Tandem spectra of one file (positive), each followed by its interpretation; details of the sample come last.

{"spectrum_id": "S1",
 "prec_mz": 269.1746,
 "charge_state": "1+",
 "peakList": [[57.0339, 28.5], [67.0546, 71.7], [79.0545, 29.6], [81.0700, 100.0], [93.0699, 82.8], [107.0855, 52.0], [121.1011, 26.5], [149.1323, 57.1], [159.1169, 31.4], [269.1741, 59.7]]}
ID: Ion formula C15H25O4+; adduct and structure open. RT = 307 s.
Assigned peaks: 269.1741 = precursor; 159.1169 = C12H15+ (loss of C3H10O4); 149.1323 = C11H17+ (loss of C4H8O4); 121.1011 = C9H13+ (loss of C6H12O4); 107.0855 = C8H11+ (loss of C7H14O4); 93.0699 = C7H9+ (loss of C8H16O4); 81.0700 = C6H9+ (loss of C9H16O4); 79.0545 = C6H7+ (loss of C9H18O4); 67.0546 = C5H7+; 57.0339 = C3H5O+

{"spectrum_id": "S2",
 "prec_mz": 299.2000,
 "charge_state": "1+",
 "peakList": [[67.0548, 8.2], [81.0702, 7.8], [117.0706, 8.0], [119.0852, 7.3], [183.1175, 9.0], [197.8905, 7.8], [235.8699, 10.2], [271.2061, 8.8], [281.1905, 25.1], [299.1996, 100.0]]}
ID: Ion formula C20H27O2+; adduct and structure open. RT = 308 s.
Assigned peaks: 299.1996 = precursor; 281.1905 = C20H25O+ (loss of H2O); 271.2061 = C19H27O+ (loss of CO); 183.1175 = C14H15+ (loss of C6H12O2); 119.0852 = C9H11+ (loss of C11H16O2); 117.0706 = C9H9+ (loss of C11H18O2); 81.0702 = C6H9+; 67.0548 = C5H7+

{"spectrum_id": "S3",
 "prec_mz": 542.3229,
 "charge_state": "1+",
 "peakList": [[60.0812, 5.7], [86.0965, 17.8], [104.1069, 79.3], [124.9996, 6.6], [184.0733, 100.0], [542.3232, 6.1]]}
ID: Lipid: LPC 20:5 (C28H48NO7P, [M+H]+). Double-bond position and branching are not determined. RT = 310 s.
Assigned peaks: 542.3232 = precursor; 184.0733 = C5H15NO4P+; 124.9996 = C2H6O4P+; 104.1069 = C5H14NO+; 86.0965 = C5H12N+; 60.0812 = C3H10N+

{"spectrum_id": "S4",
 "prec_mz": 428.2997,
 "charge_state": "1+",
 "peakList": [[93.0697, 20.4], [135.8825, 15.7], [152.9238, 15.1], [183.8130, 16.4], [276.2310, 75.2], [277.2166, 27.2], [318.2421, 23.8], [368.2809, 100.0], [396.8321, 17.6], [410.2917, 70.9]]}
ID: Ion formula C23H42NO6+; adduct and structure open. RT = 311 s.
Assigned peaks: 410.2917 = C23H40NO5+ (loss of H2O); 368.2809 = C21H38NO4+ (loss of C2H4O2); 318.2421 = C20H32NO2+ (loss of C3H10O4); 277.2166 = C18H29O2+ (loss of C5H13NO4); 276.2310 = C18H30NO+ (loss of C5H12O5); 93.0697 = C7H9+

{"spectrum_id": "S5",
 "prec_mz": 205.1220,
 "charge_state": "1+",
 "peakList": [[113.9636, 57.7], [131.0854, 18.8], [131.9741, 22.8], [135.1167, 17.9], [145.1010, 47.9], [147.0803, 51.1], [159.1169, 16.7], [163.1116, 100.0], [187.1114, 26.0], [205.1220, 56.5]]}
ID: Ion formula C13H17O2+; adduct and structure open. RT = 313 s.
Assigned peaks: 205.1220 = precursor; 187.1114 = C13H15O+ (loss of H2O); 163.1116 = C11H15O+ (loss of C2H2O); 159.1169 = C12H15+ (loss of CH2O2); 147.0803 = C10H11O+ (loss of C3H6O); 145.1010 = C11H13+ (loss of C2H4O2); 135.1167 = C10H15+ (loss of C3H2O2); 131.0854 = C10H11+ (loss of C3H6O2)

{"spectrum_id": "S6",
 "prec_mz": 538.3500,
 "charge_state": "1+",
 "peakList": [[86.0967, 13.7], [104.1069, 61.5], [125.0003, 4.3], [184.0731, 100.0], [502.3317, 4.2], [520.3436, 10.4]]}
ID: [M+H]+ of LPC 18:1;O, C26H52NO8P. RT = 314 s.
Assigned peaks: 184.0731 = C5H15NO4P+; 125.0003 = C2H6O4P+; 104.1069 = C5H14NO+; 86.0967 = C5H12N+

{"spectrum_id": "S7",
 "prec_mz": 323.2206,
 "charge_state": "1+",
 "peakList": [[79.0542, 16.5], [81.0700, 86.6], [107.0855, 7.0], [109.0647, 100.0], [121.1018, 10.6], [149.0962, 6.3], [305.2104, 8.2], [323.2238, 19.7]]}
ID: Ion formula C19H31O4+; adduct and structure open. RT = 314 s.
Assigned peaks: 323.2238 = precursor; 305.2104 = C19H29O3+ (loss of H2O); 149.0962 = C10H13O+ (loss of C9H18O3); 121.1018 = C9H13+; 109.0647 = C7H9O+; 107.0855 = C8H11+; 81.0700 = C6H9+; 79.0542 = C6H7+

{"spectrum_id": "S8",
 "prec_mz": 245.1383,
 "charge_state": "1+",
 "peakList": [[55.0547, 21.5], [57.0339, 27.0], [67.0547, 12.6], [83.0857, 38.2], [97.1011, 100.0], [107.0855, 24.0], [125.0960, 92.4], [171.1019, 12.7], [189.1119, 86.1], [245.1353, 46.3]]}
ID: Level 3: related to the [M+H]+ ion of Diethyl 2-methyl-3-oxosuccinate, CCOC(=O)C(=O)C(C)C(=O)OCC, with +C3H6 (+42.0470 Da). Likely C12H20O5, observed as [M+H]+. The link is tentative. RT = 326 s.
Assigned peaks: 245.1353 = precursor; 189.1119 = C9H17O4+ (loss of C3H4O); 171.1019 = C9H15O3+ (loss of C3H6O2); 125.0960 = C8H13O+ (loss of C4H8O4); 107.0855 = C8H11+ (loss of C4H10O5); 97.1011 = C7H13+ (loss of C5H8O5); 83.0857 = C6H11+ (loss of C6H10O5); 67.0547 = C5H7+ (loss of C7H14O5); 57.0339 = C3H5O+ (loss of C9H16O4); 55.0547 = C4H7+ (loss of C8H14O5)

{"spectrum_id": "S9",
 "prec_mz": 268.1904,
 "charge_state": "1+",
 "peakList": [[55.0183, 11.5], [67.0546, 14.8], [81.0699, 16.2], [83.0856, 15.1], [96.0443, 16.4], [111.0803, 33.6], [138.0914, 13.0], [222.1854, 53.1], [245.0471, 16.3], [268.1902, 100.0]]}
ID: Likely formula C15H25NO3 ([M+H]+, ion C15H26NO3+). RT = 327 s.
Assigned peaks: 268.1902 = precursor; 222.1854 = C14H24NO+ (loss of CH2O2); 138.0914 = C8H12NO+ (loss of C7H14O2); 111.0803 = C7H11O+ (loss of C8H15NO2); 96.0443 = C5H6NO+ (loss of C10H20O2); 83.0856 = C6H11+ (loss of C9H15NO3); 81.0699 = C6H9+ (loss of C9H17NO3); 67.0546 = C5H7+; 55.0183 = C3H3O+

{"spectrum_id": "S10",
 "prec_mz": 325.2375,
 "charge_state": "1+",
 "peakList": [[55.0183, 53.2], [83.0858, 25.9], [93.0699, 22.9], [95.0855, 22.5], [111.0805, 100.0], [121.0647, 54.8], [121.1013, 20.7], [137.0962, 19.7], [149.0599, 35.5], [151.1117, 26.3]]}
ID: Likely formula C19H32O4 ([M+H]+, ion C19H33O4+). RT = 329 s.
Assigned peaks: 151.1117 = C10H15O+ (loss of C9H18O3); 149.0599 = C9H9O2+ (loss of C10H24O2); 137.0962 = C9H13O+ (loss of C10H20O3); 121.1013 = C9H13+; 121.0647 = C8H9O+; 111.0805 = C7H11O+; 95.0855 = C7H11+; 93.0699 = C7H9+; 83.0858 = C6H11+; 55.0183 = C3H3O+

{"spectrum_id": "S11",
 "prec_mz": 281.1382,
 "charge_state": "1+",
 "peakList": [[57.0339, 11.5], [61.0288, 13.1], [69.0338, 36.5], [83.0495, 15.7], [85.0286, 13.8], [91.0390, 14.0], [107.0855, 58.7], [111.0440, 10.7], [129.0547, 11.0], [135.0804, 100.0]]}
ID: Ion formula C15H21O5+; adduct and structure open. RT = 332 s.
Candidates for C15H22O6 [M+H-H2O]+, with the chance of each: Cc1ccc(C2OC(CO)C(O)C(C(O)CO)O2)cc1C 0.27; Cc1ccc(C2OCC(O)C(C(O)C(O)CO)O2)cc1C 0.09; Cc1ccc(C2OCC(O)C(C(O)C(O)CO)O2)c(C)c1 0.07; not listed 0.57
Assigned peaks: 135.0804 = C9H11O+ (loss of C6H10O4); 129.0547 = C6H9O3+ (loss of C9H12O2); 111.0440 = C6H7O2+ (loss of C9H14O3); 107.0855 = C8H11+ (loss of C7H10O5); 91.0390 = C3H7O3+ (loss of C12H14O2); 85.0286 = C4H5O2+ (loss of C11H16O3); 83.0495 = C5H7O+ (loss of C10H14O4); 69.0338 = C4H5O+; 61.0288 = C2H5O2+; 57.0339 = C3H5O+

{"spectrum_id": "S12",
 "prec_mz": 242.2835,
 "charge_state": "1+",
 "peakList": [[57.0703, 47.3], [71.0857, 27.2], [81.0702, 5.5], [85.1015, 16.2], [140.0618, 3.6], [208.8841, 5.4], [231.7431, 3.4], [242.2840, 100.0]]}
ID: Ion formula C16H36N+; adduct and structure open. Class: Organonitrogen compounds. RT = 333 s.
Assigned peaks: 242.2840 = precursor; 85.1015 = C6H13+ (loss of C10H23N); 71.0857 = C5H11+ (loss of C11H25N); 57.0703 = C4H9+ (loss of C12H27N)

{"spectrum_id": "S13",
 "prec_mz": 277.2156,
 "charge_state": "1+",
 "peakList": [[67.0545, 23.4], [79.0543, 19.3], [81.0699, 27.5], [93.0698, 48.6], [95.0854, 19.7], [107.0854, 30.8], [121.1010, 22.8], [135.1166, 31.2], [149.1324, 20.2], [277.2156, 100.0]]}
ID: Ion formula C18H29O2+; adduct and structure open. RT = 333 s.
Assigned peaks: 277.2156 = precursor; 149.1324 = C11H17+ (loss of C7H12O2); 135.1166 = C10H15+ (loss of C8H14O2); 121.1010 = C9H13+ (loss of C9H16O2); 107.0854 = C8H11+ (loss of C10H18O2); 95.0854 = C7H11+ (loss of C11H18O2); 93.0698 = C7H9+ (loss of C11H20O2); 81.0699 = C6H9+ (loss of C12H20O2); 79.0543 = C6H7+ (loss of C12H22O2); 67.0545 = C5H7+

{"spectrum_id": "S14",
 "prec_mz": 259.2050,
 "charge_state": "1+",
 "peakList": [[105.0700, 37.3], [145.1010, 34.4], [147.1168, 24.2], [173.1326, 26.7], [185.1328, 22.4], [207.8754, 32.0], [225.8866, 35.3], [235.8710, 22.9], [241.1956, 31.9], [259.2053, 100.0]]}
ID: Ion formula C18H27O+; adduct and structure open. RT = 333 s.
Assigned peaks: 259.2053 = precursor; 241.1956 = C18H25+ (loss of H2O); 185.1328 = C14H17+ (loss of C4H10O); 173.1326 = C13H17+ (loss of C5H10O); 147.1168 = C11H15+ (loss of C7H12O); 145.1010 = C11H13+ (loss of C7H14O); 105.0700 = C8H9+ (loss of C10H18O)

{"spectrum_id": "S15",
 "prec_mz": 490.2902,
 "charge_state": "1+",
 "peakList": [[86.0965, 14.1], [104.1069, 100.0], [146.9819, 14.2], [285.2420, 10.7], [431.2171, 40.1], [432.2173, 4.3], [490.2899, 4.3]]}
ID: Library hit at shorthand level: LPC 14:0 | C22H46NO7P | [M+Na]+. RT = 336 s.
Assigned peaks: 490.2899 = precursor; 431.2171 = C19H37NaO7P+ (loss of C3H9N); 285.2420 = C17H33O3+; 146.9819 = C2H5NaO4P+; 104.1069 = C5H14NO+; 86.0965 = C5H12N+

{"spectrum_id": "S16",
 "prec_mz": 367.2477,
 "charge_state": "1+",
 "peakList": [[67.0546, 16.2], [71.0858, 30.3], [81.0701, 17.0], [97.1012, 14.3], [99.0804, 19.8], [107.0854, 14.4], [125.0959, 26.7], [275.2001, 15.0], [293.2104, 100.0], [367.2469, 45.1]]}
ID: Ion formula C21H35O5+; adduct and structure open. RT = 342 s.
Assigned peaks: 367.2469 = precursor; 293.2104 = C18H29O3+ (loss of C3H6O2); 275.2001 = C18H27O2+ (loss of C3H8O3); 125.0959 = C8H13O+; 107.0854 = C8H11+; 99.0804 = C6H11O+; 97.1012 = C7H13+; 81.0701 = C6H9+; 71.0858 = C5H11+; 67.0546 = C5H7+

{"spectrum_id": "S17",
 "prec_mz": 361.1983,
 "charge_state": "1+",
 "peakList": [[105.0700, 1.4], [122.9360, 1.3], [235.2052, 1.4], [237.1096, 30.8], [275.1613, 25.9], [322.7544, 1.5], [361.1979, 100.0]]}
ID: Likely formula C19H30O5 ([M+Na]+, ion C19H30NaO5+). RT = 343 s.
Assigned peaks: 361.1979 = precursor; 275.1613 = C15H24NaO3+ (loss of C4H6O2); 237.1096 = C11H18NaO4+ (loss of C8H12O); 235.2052 = C16H27O+ (loss of C3H3NaO4); 105.0700 = C8H9+

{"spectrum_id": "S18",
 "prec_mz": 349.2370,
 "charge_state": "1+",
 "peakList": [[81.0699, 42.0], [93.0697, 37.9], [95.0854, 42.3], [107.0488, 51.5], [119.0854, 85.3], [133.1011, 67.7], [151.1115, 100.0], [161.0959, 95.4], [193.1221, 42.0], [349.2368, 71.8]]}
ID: Ion formula C21H33O4+; adduct and structure open. RT = 344 s.
Assigned peaks: 349.2368 = precursor; 193.1221 = C12H17O2+ (loss of C9H16O2); 161.0959 = C11H13O+ (loss of C10H20O3); 151.1115 = C10H15O+ (loss of C11H18O3); 133.1011 = C10H13+; 119.0854 = C9H11+; 107.0488 = C7H7O+; 95.0854 = C7H11+; 93.0697 = C7H9+; 81.0699 = C6H9+

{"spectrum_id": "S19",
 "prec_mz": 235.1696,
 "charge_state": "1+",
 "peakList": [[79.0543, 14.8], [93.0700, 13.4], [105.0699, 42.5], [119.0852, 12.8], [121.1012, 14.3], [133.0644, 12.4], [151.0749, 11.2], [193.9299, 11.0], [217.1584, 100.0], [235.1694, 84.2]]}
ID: Ion formula C15H23O2+; adduct and structure open. RT = 345 s.
Assigned peaks: 235.1694 = precursor; 217.1584 = C15H21O+ (loss of H2O); 151.0749 = C9H11O2+ (loss of C6H12); 133.0644 = C9H9O+ (loss of C6H14O); 121.1012 = C9H13+ (loss of C6H10O2); 119.0852 = C9H11+ (loss of C6H12O2); 105.0699 = C8H9+ (loss of C7H14O2); 93.0700 = C7H9+ (loss of C8H14O2); 79.0543 = C6H7+ (loss of C9H16O2)

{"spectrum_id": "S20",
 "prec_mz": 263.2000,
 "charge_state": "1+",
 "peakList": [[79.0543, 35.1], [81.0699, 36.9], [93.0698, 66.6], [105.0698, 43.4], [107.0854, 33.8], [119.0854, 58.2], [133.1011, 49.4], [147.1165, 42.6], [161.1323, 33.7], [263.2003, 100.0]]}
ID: Ion formula C17H27O2+; adduct and structure open. RT = 346 s.
Assigned peaks: 263.2003 = precursor; 161.1323 = C12H17+ (loss of C5H10O2); 147.1165 = C11H15+ (loss of C6H12O2); 133.1011 = C10H13+ (loss of C7H14O2); 119.0854 = C9H11+ (loss of C8H16O2); 107.0854 = C8H11+ (loss of C9H16O2); 105.0698 = C8H9+ (loss of C9H18O2); 93.0698 = C7H9+ (loss of C10H18O2); 81.0699 = C6H9+ (loss of C11H18O2); 79.0543 = C6H7+ (loss of C11H20O2)

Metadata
Sample origin: Mus musculus
Mass spectrometer: Q Exactive
Material: uterus
Extract: methanol-water (1:1)
Method: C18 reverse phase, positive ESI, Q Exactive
Sex: female
Dataset: ABX 3D Mouse Plates 17-21
